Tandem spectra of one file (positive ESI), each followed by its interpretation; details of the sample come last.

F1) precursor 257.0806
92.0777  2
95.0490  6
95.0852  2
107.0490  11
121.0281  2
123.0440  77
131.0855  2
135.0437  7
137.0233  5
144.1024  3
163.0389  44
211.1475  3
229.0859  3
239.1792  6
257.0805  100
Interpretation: C15H12O4, [M+H]+: Dihydrodaidzein or an isomer (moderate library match). O=C1c2ccc(O)cc2OCC1c1ccc(O)cc1. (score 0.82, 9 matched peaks). Elutes at 718 s.
Assigned peaks: 257.0805: C15H13O4+ (precursor) | 229.0859: C14H13O3+ (loss of CO) | 163.0389: C9H7O3+ (loss of C6H6O) | 137.0233: C7H5O3+ (loss of C8H8O) | 135.0437: C8H7O2+ (loss of C7H6O2) | 123.0440: C7H7O2+ (loss of C8H6O2) | 121.0281: C7H5O2+ (loss of C8H8O2) | 107.0490: C7H7O+ (loss of C8H6O3) | 95.0490: C6H7O+ (loss of C9H6O3)

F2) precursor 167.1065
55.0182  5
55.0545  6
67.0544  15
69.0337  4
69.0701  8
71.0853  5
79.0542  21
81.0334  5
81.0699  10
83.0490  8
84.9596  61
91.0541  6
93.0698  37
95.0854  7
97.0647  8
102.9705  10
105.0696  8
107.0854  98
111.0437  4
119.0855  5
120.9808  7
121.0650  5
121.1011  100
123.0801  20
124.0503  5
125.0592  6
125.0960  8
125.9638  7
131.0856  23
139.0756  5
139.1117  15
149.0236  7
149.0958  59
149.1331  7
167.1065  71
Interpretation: Composition C10H15O2+; not identified further. Elutes at 721 s.
Assigned peaks: 167.1065: C10H15O2+ (precursor) | 149.0958: C10H13O+ (loss of H2O) | 139.1117: C9H15O+ (loss of CO) | 139.0756: C8H11O2+ (loss of C2H4) | 131.0856: C10H11+ (loss of 2 H2O) | 125.0960: C8H13O+ (loss of C2H2O) | 125.0592: C7H9O2+ (loss of C3H6) | 123.0801: C8H11O+ (loss of C2H4O) | 121.1011: C9H13+ (loss of CH2O2) | 121.0650: C8H9O+ (loss of C2H6O) | 119.0855: C9H11+ (loss of CH4O2) | 111.0437: C6H7O2+ (loss of C4H8) | 107.0854: C8H11+ (loss of C2H4O2) | 105.0696: C8H9+ (loss of C2H6O2) | 97.0647: C6H9O+ (loss of C4H6O) | 95.0854: C7H11+ (loss of C3H4O2) | 93.0698: C7H9+ (loss of C3H6O2) | 91.0541: C7H7+ (loss of C3H8O2) | 83.0490: C5H7O+ (loss of C5H8O) | 81.0699: C6H9+ (loss of C4H6O2) | 81.0334: C5H5O+ (loss of C5H10O) | 79.0542: C6H7+ (loss of C4H8O2) | 71.0853: C5H11+ (loss of C5H4O2) | 69.0701: C5H9+ (loss of C5H6O2) | 67.0544: C5H7+ (loss of C5H8O2) | 55.0545: C4H7+ (loss of C6H8O2) | 55.0182: C3H3O+ (loss of C7H12O)

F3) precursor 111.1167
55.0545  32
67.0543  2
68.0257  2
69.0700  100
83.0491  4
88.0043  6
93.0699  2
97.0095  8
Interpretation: Composition C8H15+; not identified further. Elutes at 721 s.
Assigned peaks: 69.0700: C5H9+ (loss of C3H6) | 55.0545: C4H7+ (loss of C4H8)

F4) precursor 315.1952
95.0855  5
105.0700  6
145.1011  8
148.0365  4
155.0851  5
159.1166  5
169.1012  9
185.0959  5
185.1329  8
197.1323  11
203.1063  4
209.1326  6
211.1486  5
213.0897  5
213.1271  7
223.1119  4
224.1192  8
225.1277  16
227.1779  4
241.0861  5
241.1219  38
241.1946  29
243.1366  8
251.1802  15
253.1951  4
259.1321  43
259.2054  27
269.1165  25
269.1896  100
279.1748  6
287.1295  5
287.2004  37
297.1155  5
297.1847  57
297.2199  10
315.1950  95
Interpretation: Composition C20H27O3+; not identified further. Elutes at 721 s.
Assigned peaks: 315.1950: C20H27O3+ (precursor) | 297.1847: C20H25O2+ (loss of H2O) | 287.2004: C19H27O2+ (loss of CO) | 279.1748: C20H23O+ (loss of 2 H2O) | 269.1896: C19H25O+ (loss of CH2O2) | 259.2054: C18H27O+ (loss of C2O2) | 259.1321: C16H19O3+ (loss of C4H8) | 253.1951: C19H25+ (loss of CH2O3) | 251.1802: C19H23+ (loss of CH2O2 + H2O) | 241.1946: C18H25+ (loss of C2H2O3) | 241.1219: C16H17O2+ (loss of C4H10O) | 225.1277: C16H17O+ (loss of C4H10O2) | 213.1271: C15H17O+ (loss of C5H10O2) | 211.1486: C16H19+ (loss of C4H8O3) | 209.1326: C16H17+ (loss of C4H10O3) | 203.1063: C13H15O2+ (loss of C7H12O) | 197.1323: C15H17+ (loss of C5H10O3) | 185.1329: C14H17+ (loss of C6H10O3) | 185.0959: C13H13O+ (loss of C7H14O2) | 169.1012: C13H13+ (loss of C7H14O3) | 159.1166: C12H15+ (loss of C8H12O3) | 155.0851: C12H11+ (loss of C8H16O3) | 145.1011: C11H13+ (loss of C9H14O3) | 105.0700: C8H9+ | 95.0855: C7H11+

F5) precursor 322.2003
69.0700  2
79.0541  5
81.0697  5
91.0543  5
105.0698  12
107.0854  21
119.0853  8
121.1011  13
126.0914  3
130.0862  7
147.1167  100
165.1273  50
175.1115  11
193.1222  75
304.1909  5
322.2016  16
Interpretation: Composition C18H28NO4+; not identified further. Elutes at 723 s.
Assigned peaks: 322.2016: C18H28NO4+ (precursor) | 304.1909: C18H26NO3+ (loss of H2O) | 193.1222: C12H17O2+ (loss of C6H11NO2) | 175.1115: C12H15O+ (loss of C6H13NO3) | 165.1273: C11H17O+ (loss of C7H11NO3) | 147.1167: C11H15+ (loss of C7H13NO4) | 130.0862: C6H12NO2+ (loss of C12H16O2) | 121.1011: C9H13+ | 119.0853: C9H11+ | 107.0854: C8H11+ | 105.0698: C8H9+ | 91.0543: C7H7+ | 81.0697: C6H9+ | 79.0541: C6H7+

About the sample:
Organism: Homo sapiens
Method: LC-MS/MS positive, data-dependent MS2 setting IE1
Extract: lyophilized
Treatment: vegan diet
Material: stool
Dataset: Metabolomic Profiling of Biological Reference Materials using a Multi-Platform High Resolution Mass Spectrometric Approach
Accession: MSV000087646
